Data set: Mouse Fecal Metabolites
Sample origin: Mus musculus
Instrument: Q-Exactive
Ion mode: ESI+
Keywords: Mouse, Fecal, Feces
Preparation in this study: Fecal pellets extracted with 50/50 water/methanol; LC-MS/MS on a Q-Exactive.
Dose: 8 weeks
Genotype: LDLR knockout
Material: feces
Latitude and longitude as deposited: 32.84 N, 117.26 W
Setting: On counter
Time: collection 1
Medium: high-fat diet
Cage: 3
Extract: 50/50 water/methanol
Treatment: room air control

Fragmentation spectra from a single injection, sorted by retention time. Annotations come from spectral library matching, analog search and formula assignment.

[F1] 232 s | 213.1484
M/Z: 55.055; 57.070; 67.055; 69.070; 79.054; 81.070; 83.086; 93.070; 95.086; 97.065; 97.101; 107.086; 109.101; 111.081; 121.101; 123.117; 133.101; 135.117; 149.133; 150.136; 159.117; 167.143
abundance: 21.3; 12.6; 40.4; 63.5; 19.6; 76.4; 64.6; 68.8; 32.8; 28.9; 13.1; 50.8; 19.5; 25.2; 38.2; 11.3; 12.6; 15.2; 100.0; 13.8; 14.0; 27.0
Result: Ion formula C12H21O3+; adduct and structure open.
Assigned peaks: m/z 167.143 C11H19O+; m/z 159.117 C12H15+; m/z 149.133 C11H17+; m/z 135.117 C10H15+; m/z 133.101 C10H13+; m/z 123.117 C9H15+; m/z 111.081 C7H11O+; m/z 109.101 C8H13+; m/z 107.086 C8H11+; m/z 97.101 C7H13+; m/z 97.065 C6H9O+; m/z 95.086 C7H11+; m/z 93.070 C7H9+; m/z 83.086 C6H11+; m/z 81.070 C6H9+; m/z 79.054 C6H7+; m/z 69.070 C5H9+; m/z 67.055 C5H7+; m/z 57.070 C4H9+; m/z 55.055 C4H7+

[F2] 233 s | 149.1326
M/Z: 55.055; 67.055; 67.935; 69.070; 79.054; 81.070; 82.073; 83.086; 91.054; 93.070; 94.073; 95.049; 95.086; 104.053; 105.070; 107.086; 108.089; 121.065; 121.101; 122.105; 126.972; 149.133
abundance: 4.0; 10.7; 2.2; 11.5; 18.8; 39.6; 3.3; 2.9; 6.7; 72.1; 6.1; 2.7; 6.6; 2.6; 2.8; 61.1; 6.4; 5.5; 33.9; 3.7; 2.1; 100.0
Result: Ion formula C11H17+; adduct and structure open.
Assigned peaks: m/z 149.133 precursor; m/z 107.086 C8H11+; m/z 95.086 C7H11+; m/z 93.070 C7H9+; m/z 91.054 C7H7+; m/z 83.086 C6H11+; m/z 81.070 C6H9+; m/z 79.054 C6H7+; m/z 69.070 C5H9+; m/z 67.055 C5H7+; m/z 55.055 C4H7+

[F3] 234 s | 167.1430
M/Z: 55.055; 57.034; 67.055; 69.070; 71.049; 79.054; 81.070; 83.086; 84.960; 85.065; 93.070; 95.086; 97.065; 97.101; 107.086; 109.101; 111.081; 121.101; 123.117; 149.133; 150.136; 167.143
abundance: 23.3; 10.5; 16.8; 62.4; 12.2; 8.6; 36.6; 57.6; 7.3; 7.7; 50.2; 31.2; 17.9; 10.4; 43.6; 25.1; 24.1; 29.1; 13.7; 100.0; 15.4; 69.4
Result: Ion formula C11H19O+; adduct and structure open.
Assigned peaks: m/z 167.143 precursor; m/z 149.133 C11H17+; m/z 123.117 C9H15+; m/z 111.081 C7H11O+; m/z 109.101 C8H13+; m/z 107.086 C8H11+; m/z 97.101 C7H13+; m/z 97.065 C6H9O+; m/z 95.086 C7H11+; m/z 93.070 C7H9+; m/z 85.065 C5H9O+; m/z 83.086 C6H11+; m/z 81.070 C6H9+; m/z 79.054 C6H7+; m/z 71.049 C4H7O+; m/z 69.070 C5H9+; m/z 67.055 C5H7+; m/z 57.034 C3H5O+; m/z 55.055 C4H7+

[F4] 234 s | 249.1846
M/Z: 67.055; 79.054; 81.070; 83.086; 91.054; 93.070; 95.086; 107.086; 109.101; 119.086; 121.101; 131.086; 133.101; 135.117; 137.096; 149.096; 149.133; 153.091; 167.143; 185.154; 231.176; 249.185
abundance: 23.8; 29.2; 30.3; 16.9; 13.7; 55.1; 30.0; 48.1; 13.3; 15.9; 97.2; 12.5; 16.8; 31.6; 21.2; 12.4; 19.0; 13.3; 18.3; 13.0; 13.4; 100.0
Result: Ion formula C16H25O2+; adduct and structure open.
Assigned peaks: m/z 249.185 precursor; m/z 231.176 C16H23O+; m/z 185.154 C11H21O2+; m/z 167.143 C11H19O+; m/z 153.091 C9H13O2+; m/z 149.133 C11H17+; m/z 149.096 C10H13O+; m/z 137.096 C9H13O+; m/z 135.117 C10H15+; m/z 133.101 C10H13+; m/z 131.086 C10H11+; m/z 119.086 C9H11+; m/z 109.101 C8H13+; m/z 107.086 C8H11+; m/z 95.086 C7H11+; m/z 93.070 C7H9+; m/z 91.054 C7H7+; m/z 83.086 C6H11+; m/z 81.070 C6H9+; m/z 79.054 C6H7+; m/z 67.055 C5H7+

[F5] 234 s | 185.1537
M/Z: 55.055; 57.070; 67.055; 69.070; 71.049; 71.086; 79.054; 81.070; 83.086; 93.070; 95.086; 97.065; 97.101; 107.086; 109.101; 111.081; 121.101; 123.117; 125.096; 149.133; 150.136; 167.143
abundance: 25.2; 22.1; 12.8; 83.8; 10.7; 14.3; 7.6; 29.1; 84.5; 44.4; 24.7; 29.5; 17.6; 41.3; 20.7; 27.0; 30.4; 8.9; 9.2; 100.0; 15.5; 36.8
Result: Ion formula C11H21O2+; adduct and structure open.
Assigned peaks: m/z 167.143 C11H19O+; m/z 149.133 C11H17+; m/z 125.096 C8H13O+; m/z 123.117 C9H15+; m/z 111.081 C7H11O+; m/z 109.101 C8H13+; m/z 107.086 C8H11+; m/z 97.101 C7H13+; m/z 97.065 C6H9O+; m/z 95.086 C7H11+; m/z 93.070 C7H9+; m/z 83.086 C6H11+; m/z 81.070 C6H9+; m/z 79.054 C6H7+; m/z 71.086 C5H11+; m/z 71.049 C4H7O+; m/z 69.070 C5H9+; m/z 67.055 C5H7+; m/z 57.070 C4H9+; m/z 55.055 C4H7+

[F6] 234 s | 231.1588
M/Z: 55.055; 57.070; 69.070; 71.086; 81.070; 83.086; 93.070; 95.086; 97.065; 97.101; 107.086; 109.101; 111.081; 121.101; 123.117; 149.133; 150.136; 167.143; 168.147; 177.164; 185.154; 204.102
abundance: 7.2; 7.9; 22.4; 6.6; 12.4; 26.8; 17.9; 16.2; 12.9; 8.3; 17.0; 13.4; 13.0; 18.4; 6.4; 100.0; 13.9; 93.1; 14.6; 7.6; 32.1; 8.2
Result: C12H23O4+; most likely C12H22O4 as [M+H]+. No structure assigned. Likely class: Fatty Acyls.
Assigned peaks: m/z 185.154 C11H21O2+; m/z 167.143 C11H19O+; m/z 149.133 C11H17+; m/z 123.117 C9H15+; m/z 111.081 C7H11O+; m/z 109.101 C8H13+; m/z 107.086 C8H11+; m/z 97.101 C7H13+; m/z 97.065 C6H9O+; m/z 95.086 C7H11+; m/z 93.070 C7H9+; m/z 83.086 C6H11+; m/z 81.070 C6H9+; m/z 71.086 C5H11+; m/z 69.070 C5H9+; m/z 57.070 C4H9+; m/z 55.055 C4H7+
Ranked candidates for C12H22O4 [M+H]+: Dodecanedioic acid, O=C(O)CCCCCCCCCCC(=O)O, p=40%; something else, p=60%

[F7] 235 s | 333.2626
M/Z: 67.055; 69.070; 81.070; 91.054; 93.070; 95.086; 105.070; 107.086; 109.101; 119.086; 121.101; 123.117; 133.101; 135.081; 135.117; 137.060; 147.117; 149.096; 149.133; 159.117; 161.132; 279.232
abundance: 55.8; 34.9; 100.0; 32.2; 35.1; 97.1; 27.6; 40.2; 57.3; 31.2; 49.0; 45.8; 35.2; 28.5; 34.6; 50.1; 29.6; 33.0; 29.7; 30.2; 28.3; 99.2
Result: C18H37O5+; most likely C18H36O5 as [M+H]+. No structure assigned. Likely class: Fatty Acyls.
Assigned peaks: m/z 279.232 C18H31O2+; m/z 161.132 C12H17+; m/z 159.117 C12H15+; m/z 149.133 C11H17+; m/z 149.096 C10H13O+; m/z 147.117 C11H15+; m/z 137.060 C8H9O2+; m/z 135.117 C10H15+; m/z 135.081 C9H11O+; m/z 133.101 C10H13+; m/z 123.117 C9H15+; m/z 119.086 C9H11+; m/z 109.101 C8H13+; m/z 107.086 C8H11+; m/z 105.070 C8H9+; m/z 95.086 C7H11+; m/z 93.070 C7H9+; m/z 91.054 C7H7+; m/z 81.070 C6H9+; m/z 69.070 C5H9+; m/z 67.055 C5H7+
Ranked candidates for C18H36O5 [M+H]+: CCCCCC(O)C(O)CC(O)CCCCCCCCC(=O)O (in silico), p=5%; 9,10,13-trihydroxystearic acid, CCCCCC(O)CCC(O)C(O)CCCCCCCC(=O)O, p=4%; 9,12,13-trihydroxyoctadecanoic acid, CCCCCC(O)C(O)CCC(O)CCCCCCCC(=O)O (in silico), p=3%; something else, p=88%

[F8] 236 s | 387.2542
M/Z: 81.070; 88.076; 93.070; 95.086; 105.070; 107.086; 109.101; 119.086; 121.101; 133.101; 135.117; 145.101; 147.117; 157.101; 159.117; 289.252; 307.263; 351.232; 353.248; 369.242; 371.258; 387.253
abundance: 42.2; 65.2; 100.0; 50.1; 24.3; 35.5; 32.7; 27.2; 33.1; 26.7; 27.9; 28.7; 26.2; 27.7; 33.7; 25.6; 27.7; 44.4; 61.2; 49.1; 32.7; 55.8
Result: Ion formula C24H35O4+; adduct and structure open.
Assigned peaks: m/z 387.253 precursor; m/z 369.242 C24H33O3+; m/z 351.232 C24H31O2+; m/z 289.252 C20H33O+; m/z 159.117 C12H15+; m/z 157.101 C12H13+; m/z 147.117 C11H15+; m/z 145.101 C11H13+; m/z 135.117 C10H15+; m/z 133.101 C10H13+; m/z 119.086 C9H11+; m/z 109.101 C8H13+; m/z 107.086 C8H11+; m/z 105.070 C8H9+; m/z 95.086 C7H11+; m/z 93.070 C7H9+; m/z 81.070 C6H9+
Ranked candidates: Bufalin, CC12CCC(O)CC1CCC1C2CCC2(C)C(c3ccc(=O)oc3)CCC12O as [M+H]+, p=8%; 3,12-Dioxo-5beta-chol-14-en-24-oic Acid, CC(CCC(=O)O)C1CC=C2C3CCC4CC(=O)CCC4(C)C3CC(=O)C21C as [M+H]+, p=6%; 2beta,3beta-Dihydroxy-6-oxo-5alpha-chol-7-en-24-oic acid, CC(CCC(=O)O)C1CCC2C3=CC(=O)C4CC(O)C(O)CC4(C)C3CCC21C as [M+H-H2O]+, p=4%; 7,12-Dioxochol-5-en-24-oic Acid, CC(CCC(=O)O)C1CCC2C3C(=O)C=C4CCCCC4(C)C3CC(=O)C12C as [M+H]+, p=3%; something else, p=79%

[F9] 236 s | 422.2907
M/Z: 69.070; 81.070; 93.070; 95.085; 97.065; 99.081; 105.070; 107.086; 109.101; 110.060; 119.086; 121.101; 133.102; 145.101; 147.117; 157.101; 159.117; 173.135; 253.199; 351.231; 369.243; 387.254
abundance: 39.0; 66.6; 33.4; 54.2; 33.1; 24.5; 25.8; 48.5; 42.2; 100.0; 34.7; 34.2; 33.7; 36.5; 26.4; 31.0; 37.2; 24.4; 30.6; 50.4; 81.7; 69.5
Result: Ion formula C24H40NO5+; adduct and structure open. Likely class: Steroids and steroid derivatives.
Assigned peaks: m/z 387.254 C24H35O4+; m/z 369.243 C24H33O3+; m/z 351.231 C24H31O2+; m/z 159.117 C12H15+; m/z 157.101 C12H13+; m/z 147.117 C11H15+; m/z 145.101 C11H13+; m/z 133.102 C10H13+; m/z 119.086 C9H11+; m/z 109.101 C8H13+; m/z 107.086 C8H11+; m/z 105.070 C8H9+; m/z 99.081 C6H11O+; m/z 97.065 C6H9O+; m/z 95.085 C7H11+; m/z 93.070 C7H9+; m/z 81.070 C6H9+; m/z 69.070 C5H9+

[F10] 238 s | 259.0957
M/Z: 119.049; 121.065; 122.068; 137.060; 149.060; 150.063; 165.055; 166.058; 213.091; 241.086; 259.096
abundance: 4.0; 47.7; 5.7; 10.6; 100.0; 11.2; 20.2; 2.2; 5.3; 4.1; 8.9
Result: C15H14O4, seen as [M+H]+; assigned to O-Desmethylangolensin, CC(C(=O)c1ccc(O)cc1O)c1ccc(O)cc1. Likely class: Stilbenes.
Assigned peaks: m/z 259.096 precursor; m/z 241.086 C15H13O3+; m/z 213.091 C14H13O2+; m/z 165.055 C9H9O3+; m/z 149.060 C9H9O2+; m/z 137.060 C8H9O2+; m/z 121.065 C8H9O+
Ranked candidates for C15H14O4 [M+H]+: O-Desmethylangolensin, CC(C(=O)c1ccc(O)cc1O)c1ccc(O)cc1, p=97%; something else, p=3%

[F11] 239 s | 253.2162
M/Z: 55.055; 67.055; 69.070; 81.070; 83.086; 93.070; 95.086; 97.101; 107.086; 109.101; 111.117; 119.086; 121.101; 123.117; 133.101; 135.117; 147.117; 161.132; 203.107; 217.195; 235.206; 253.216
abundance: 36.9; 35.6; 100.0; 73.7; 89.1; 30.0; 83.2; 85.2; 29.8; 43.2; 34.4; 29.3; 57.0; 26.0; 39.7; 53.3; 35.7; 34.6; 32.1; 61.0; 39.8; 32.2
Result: Ion formula C16H29O2+; adduct and structure open. Likely class: Fatty Acyls.
Assigned peaks: m/z 253.216 precursor; m/z 235.206 C16H27O+; m/z 217.195 C16H25+; m/z 135.117 C10H15+; m/z 133.101 C10H13+; m/z 123.117 C9H15+; m/z 119.086 C9H11+; m/z 111.117 C8H15+; m/z 109.101 C8H13+; m/z 107.086 C8H11+; m/z 97.101 C7H13+; m/z 95.086 C7H11+; m/z 93.070 C7H9+; m/z 83.086 C6H11+; m/z 81.070 C6H9+; m/z 69.070 C5H9+; m/z 67.055 C5H7+; m/z 55.055 C4H7+

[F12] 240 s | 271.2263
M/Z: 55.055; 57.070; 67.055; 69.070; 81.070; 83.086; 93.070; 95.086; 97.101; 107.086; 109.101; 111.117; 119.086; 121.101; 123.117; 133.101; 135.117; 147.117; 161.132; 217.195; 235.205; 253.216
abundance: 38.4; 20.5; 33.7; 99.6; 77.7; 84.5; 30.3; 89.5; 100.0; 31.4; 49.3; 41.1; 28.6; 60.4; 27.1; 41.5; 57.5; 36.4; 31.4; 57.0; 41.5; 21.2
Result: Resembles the [M+H]+ spectrum of 16-hydroxypalmitic acid (O=C(O)CCCCCCCCCCCCCCCO, m/z 273.2424); the precursor differs by -H2. That gives C16H30O3 ([M+H]+). Probably two fewer hydrogens (one more ring or double bond); the site is not known. The link is tentative.
Assigned peaks: m/z 253.216 C16H29O2+; m/z 235.205 C16H27O+; m/z 217.195 C16H25+; m/z 147.117 C11H15+; m/z 135.117 C10H15+; m/z 133.101 C10H13+; m/z 123.117 C9H15+; m/z 119.086 C9H11+; m/z 111.117 C8H15+; m/z 109.101 C8H13+; m/z 107.086 C8H11+; m/z 97.101 C7H13+; m/z 95.086 C7H11+; m/z 93.070 C7H9+; m/z 83.086 C6H11+; m/z 81.070 C6H9+; m/z 69.070 C5H9+; m/z 67.055 C5H7+; m/z 57.070 C4H9+; m/z 55.055 C4H7+

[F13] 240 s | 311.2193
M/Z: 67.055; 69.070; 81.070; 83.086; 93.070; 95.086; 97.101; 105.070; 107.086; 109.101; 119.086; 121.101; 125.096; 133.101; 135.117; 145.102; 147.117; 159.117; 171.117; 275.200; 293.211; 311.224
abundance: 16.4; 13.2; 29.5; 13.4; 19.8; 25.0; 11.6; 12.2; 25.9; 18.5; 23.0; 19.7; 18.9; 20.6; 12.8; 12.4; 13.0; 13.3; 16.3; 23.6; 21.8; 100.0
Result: Ion formula C18H31O4+; adduct and structure open. Likely class: Fatty Acyls.
Assigned peaks: m/z 311.224 precursor; m/z 293.211 C18H29O3+; m/z 275.200 C18H27O2+; m/z 171.117 C13H15+; m/z 159.117 C12H15+; m/z 147.117 C11H15+; m/z 145.102 C11H13+; m/z 135.117 C10H15+; m/z 133.101 C10H13+; m/z 125.096 C8H13O+; m/z 119.086 C9H11+; m/z 109.101 C8H13+; m/z 107.086 C8H11+; m/z 105.070 C8H9+; m/z 97.101 C7H13+; m/z 95.086 C7H11+; m/z 93.070 C7H9+; m/z 83.086 C6H11+; m/z 81.070 C6H9+; m/z 69.070 C5H9+; m/z 67.055 C5H7+

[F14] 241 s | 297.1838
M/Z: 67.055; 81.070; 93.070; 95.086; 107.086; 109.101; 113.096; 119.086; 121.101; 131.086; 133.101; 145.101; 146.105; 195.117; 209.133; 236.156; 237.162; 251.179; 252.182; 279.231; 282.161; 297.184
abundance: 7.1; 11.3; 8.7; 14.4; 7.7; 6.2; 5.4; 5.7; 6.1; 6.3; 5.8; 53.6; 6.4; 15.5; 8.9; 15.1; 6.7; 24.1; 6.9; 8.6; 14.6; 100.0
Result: Ion formula C20H25O2+; adduct and structure open. Likely class: Prenol lipids.
Assigned peaks: m/z 297.184 precursor; m/z 282.161 C19H22O2+•; m/z 251.179 C19H23+; m/z 236.156 C18H20+•; m/z 209.133 C16H17+; m/z 195.117 C15H15+; m/z 145.101 C11H13+; m/z 133.101 C10H13+; m/z 131.086 C10H11+; m/z 119.086 C9H11+; m/z 113.096 C7H13O+; m/z 109.101 C8H13+; m/z 107.086 C8H11+; m/z 95.086 C7H11+; m/z 93.070 C7H9+; m/z 81.070 C6H9+; m/z 67.055 C5H7+

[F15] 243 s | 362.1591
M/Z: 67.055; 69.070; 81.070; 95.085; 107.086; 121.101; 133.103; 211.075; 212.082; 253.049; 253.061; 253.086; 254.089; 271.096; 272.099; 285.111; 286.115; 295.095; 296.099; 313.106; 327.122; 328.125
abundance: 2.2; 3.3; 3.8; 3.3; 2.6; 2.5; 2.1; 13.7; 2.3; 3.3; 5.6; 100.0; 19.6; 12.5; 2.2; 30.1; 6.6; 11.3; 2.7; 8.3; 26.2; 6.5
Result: C19H24NO6+; most likely C19H20O6 as [M+NH4]+. No structure assigned.
Assigned peaks: m/z 327.122 C19H19O5+; m/z 313.106 C18H17O5+; m/z 295.095 C18H15O4+; m/z 285.111 C17H17O4+; m/z 271.096 C16H15O4+; m/z 253.086 C16H13O3+; m/z 211.075 C14H11O2+
Ranked candidates for C19H20O6 [M+NH4]+: COC(=O)CCc1ccc(O)c(-c2cc(CCC(=O)O)ccc2O)c1 (in silico), p=7%; COC(=O)CCc1ccc(Oc2cc(CCC(=O)O)ccc2O)cc1 (in silico), p=3%; something else, p=90%

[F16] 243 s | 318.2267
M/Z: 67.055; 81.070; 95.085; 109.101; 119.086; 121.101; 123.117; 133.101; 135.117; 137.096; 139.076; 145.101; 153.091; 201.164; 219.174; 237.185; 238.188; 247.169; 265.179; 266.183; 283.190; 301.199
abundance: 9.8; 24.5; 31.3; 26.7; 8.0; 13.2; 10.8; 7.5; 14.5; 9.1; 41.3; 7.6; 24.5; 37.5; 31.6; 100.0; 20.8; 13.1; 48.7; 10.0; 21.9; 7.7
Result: C16H32NO5+; most likely C16H28O5 as [M+NH4]+. No structure assigned.
Assigned peaks: m/z 283.190 C16H27O4+; m/z 265.179 C16H25O3+; m/z 247.169 C16H23O2+; m/z 237.185 C15H25O2+; m/z 219.174 C15H23O+; m/z 201.164 C15H21+; m/z 153.091 C9H13O2+; m/z 145.101 C11H13+; m/z 139.076 C8H11O2+; m/z 137.096 C9H13O+; m/z 135.117 C10H15+; m/z 133.101 C10H13+; m/z 123.117 C9H15+; m/z 119.086 C9H11+; m/z 109.101 C8H13+; m/z 95.085 C7H11+; m/z 81.070 C6H9+; m/z 67.055 C5H7+

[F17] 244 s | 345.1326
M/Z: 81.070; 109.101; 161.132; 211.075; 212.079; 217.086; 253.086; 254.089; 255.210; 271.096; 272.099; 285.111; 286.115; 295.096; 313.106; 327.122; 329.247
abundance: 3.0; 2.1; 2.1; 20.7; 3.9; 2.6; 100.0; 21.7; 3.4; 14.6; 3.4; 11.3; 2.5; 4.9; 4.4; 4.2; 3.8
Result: C19H21O6+; most likely C19H20O6 as [M+H]+. No structure assigned.
Assigned peaks: m/z 327.122 C19H19O5+; m/z 313.106 C18H17O5+; m/z 295.096 C18H15O4+; m/z 285.111 C17H17O4+; m/z 271.096 C16H15O4+; m/z 253.086 C16H13O3+; m/z 211.075 C14H11O2+

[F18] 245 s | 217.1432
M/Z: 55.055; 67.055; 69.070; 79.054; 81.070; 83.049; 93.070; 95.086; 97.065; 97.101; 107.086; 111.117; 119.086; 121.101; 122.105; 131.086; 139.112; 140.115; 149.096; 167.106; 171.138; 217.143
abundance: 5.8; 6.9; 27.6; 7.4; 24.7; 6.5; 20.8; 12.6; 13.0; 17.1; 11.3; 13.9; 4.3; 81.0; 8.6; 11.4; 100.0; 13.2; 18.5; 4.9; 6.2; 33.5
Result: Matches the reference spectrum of 10-Methoxy-10-oxodecanoic acid. Formula C11H20O4, ion [M+H]+, structure COC(=O)CCCCCCCCC(=O)O. (Organic acids and derivatives > Hydroxy acids and derivatives).
Assigned peaks: m/z 217.143 precursor; m/z 171.138 C10H19O2+; m/z 167.106 C10H15O2+; m/z 149.096 C10H13O+; m/z 139.112 C9H15O+; m/z 131.086 C10H11+; m/z 119.086 C9H11+; m/z 111.117 C8H15+; m/z 107.086 C8H11+; m/z 97.101 C7H13+; m/z 97.065 C6H9O+; m/z 95.086 C7H11+; m/z 93.070 C7H9+; m/z 83.049 C5H7O+; m/z 81.070 C6H9+; m/z 79.054 C6H7+; m/z 69.070 C5H9+; m/z 67.055 C5H7+; m/z 55.055 C4H7+

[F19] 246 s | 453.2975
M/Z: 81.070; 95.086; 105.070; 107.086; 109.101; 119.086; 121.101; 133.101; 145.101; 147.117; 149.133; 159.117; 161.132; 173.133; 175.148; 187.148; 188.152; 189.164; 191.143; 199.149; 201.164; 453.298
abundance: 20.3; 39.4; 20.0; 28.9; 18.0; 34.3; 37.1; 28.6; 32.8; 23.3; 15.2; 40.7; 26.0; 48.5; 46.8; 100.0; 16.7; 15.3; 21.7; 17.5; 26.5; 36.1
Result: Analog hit: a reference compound | CC1(C(=O)O)CCC2(C)CCC3(C)C(=C2C1)CC(=O)C1C2(C)CCC(=O)C(C)(C)C2CCC13C | [M+H]+ | delta -16.0313 | -CH4. So [M+H]+ of C29H40O4. Treat the relationship as a lead only.
Assigned peaks: m/z 453.298 precursor; m/z 199.149 C15H19+; m/z 189.164 C14H21+; m/z 187.148 C14H19+; m/z 175.148 C13H19+; m/z 173.133 C13H17+; m/z 161.132 C12H17+; m/z 159.117 C12H15+; m/z 149.133 C11H17+; m/z 147.117 C11H15+; m/z 145.101 C11H13+; m/z 133.101 C10H13+; m/z 119.086 C9H11+; m/z 109.101 C8H13+; m/z 107.086 C8H11+; m/z 105.070 C8H9+; m/z 95.086 C7H11+; m/z 81.070 C6H9+

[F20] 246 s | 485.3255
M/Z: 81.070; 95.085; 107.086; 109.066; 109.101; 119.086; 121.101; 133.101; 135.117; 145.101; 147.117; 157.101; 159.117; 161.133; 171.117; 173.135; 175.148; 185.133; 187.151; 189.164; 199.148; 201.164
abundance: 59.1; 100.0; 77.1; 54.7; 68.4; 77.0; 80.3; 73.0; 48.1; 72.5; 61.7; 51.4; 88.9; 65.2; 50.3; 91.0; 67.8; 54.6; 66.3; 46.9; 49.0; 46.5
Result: Ion formula C30H45O5+; adduct and structure open. Likely class: Prenol lipids.
Assigned peaks: m/z 201.164 C15H21+; m/z 199.148 C15H19+; m/z 189.164 C14H21+; m/z 185.133 C14H17+; m/z 175.148 C13H19+; m/z 171.117 C13H15+; m/z 161.133 C12H17+; m/z 159.117 C12H15+; m/z 157.101 C12H13+; m/z 147.117 C11H15+; m/z 145.101 C11H13+; m/z 135.117 C10H15+; m/z 133.101 C10H13+; m/z 119.086 C9H11+; m/z 109.101 C8H13+; m/z 109.066 C7H9O+; m/z 107.086 C8H11+; m/z 95.085 C7H11+; m/z 81.070 C6H9+

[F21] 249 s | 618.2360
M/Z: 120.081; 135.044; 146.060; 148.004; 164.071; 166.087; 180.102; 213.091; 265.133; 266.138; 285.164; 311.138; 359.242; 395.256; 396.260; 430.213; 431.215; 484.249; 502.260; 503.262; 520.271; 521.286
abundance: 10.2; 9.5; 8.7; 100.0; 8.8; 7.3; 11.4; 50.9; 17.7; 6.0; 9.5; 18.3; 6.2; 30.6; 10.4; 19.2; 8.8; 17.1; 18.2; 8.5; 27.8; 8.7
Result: C26H45NNaO10S2+; most likely C26H45NO10S2 as [M+Na]+. No structure assigned. Likely class: Steroids and steroid derivatives.
Assigned peaks: m/z 520.271 C26H43NNaO6S+; m/z 430.213 C17H36NO9S+; m/z 180.102 C10H14NO2+; m/z 166.087 C9H12NO2+; m/z 164.071 C9H10NO2+; m/z 146.060 C9H8NO+; m/z 135.044 C8H7O2+; m/z 120.081 C8H10N+
Ranked candidates for C26H45NO10S2 [M+Na]+: 3-Sulfocholyltaurine, CC(CCC(=O)NCCS(=O)(=O)O)C1CCC2C3C(O)CC4CC(OS(=O)(=O)O)CCC4(C)C3CC(O)C12C, p=9%; CC(CCC(=O)NCCS(=O)(=O)O)C1CCC2C3C(OS(=O)(=O)O)C(O)C4CC(O)CCC4(C)C3CCC12C, p=6%; CC(CCC(=O)NCCS(=O)(=O)O)C1CCC2C3C(OS(=O)(=O)O)CC4CC(O)CCC4(C)C3CC(O)C12C, p=3%; something else, p=82%

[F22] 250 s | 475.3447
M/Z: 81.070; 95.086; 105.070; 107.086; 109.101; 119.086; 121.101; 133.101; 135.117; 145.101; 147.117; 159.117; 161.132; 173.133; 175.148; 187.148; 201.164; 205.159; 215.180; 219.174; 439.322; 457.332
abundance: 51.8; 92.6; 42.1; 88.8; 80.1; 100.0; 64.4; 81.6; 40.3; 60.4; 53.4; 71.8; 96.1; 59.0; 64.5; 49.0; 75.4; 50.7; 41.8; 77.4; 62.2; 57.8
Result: Ion formula C29H47O5+; adduct and structure open.
Assigned peaks: m/z 457.332 C29H45O4+; m/z 439.322 C29H43O3+; m/z 219.174 C15H23O+; m/z 215.180 C16H23+; m/z 205.159 C14H21O+; m/z 201.164 C15H21+; m/z 187.148 C14H19+; m/z 175.148 C13H19+; m/z 173.133 C13H17+; m/z 161.132 C12H17+; m/z 159.117 C12H15+; m/z 147.117 C11H15+; m/z 145.101 C11H13+; m/z 135.117 C10H15+; m/z 133.101 C10H13+; m/z 119.086 C9H11+; m/z 109.101 C8H13+; m/z 107.086 C8H11+; m/z 105.070 C8H9+; m/z 95.086 C7H11+; m/z 81.070 C6H9+

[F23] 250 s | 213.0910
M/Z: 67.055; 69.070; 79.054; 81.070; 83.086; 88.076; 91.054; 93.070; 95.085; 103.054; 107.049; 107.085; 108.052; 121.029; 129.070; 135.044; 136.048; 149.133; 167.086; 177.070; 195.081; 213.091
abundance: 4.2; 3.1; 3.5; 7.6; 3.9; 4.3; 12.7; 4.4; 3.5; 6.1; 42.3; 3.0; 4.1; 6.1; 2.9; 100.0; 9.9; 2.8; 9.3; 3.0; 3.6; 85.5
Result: Ion formula C14H13O2+; adduct and structure open. Likely class: Stilbenes.
Assigned peaks: m/z 213.091 precursor; m/z 167.086 C13H11+; m/z 135.044 C8H7O2+; m/z 121.029 C7H5O2+; m/z 107.049 C7H7O+; m/z 103.054 C8H7+; m/z 93.070 C7H9+; m/z 91.054 C7H7+; m/z 81.070 C6H9+; m/z 67.055 C5H7+

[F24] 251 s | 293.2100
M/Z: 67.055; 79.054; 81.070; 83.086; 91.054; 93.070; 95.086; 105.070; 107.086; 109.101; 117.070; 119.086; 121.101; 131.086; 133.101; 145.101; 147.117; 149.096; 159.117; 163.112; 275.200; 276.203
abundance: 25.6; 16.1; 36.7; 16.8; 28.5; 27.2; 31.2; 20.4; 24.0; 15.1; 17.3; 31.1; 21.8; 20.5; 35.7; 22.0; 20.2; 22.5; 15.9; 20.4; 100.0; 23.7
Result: Ion formula C18H29O3+; adduct and structure open. Likely class: Fatty Acyls.
Assigned peaks: m/z 275.200 C18H27O2+; m/z 163.112 C11H15O+; m/z 159.117 C12H15+; m/z 149.096 C10H13O+; m/z 147.117 C11H15+; m/z 145.101 C11H13+; m/z 133.101 C10H13+; m/z 131.086 C10H11+; m/z 119.086 C9H11+; m/z 117.070 C9H9+; m/z 109.101 C8H13+; m/z 107.086 C8H11+; m/z 105.070 C8H9+; m/z 95.086 C7H11+; m/z 93.070 C7H9+; m/z 91.054 C7H7+; m/z 83.086 C6H11+; m/z 81.070 C6H9+; m/z 79.054 C6H7+; m/z 67.055 C5H7+

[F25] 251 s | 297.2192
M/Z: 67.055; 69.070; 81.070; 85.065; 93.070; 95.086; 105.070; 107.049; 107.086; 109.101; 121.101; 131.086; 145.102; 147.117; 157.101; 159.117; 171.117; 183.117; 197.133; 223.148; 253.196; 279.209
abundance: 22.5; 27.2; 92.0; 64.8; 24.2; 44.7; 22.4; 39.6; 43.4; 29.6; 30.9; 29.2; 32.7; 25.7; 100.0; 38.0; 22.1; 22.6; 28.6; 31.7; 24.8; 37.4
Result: No annotation.
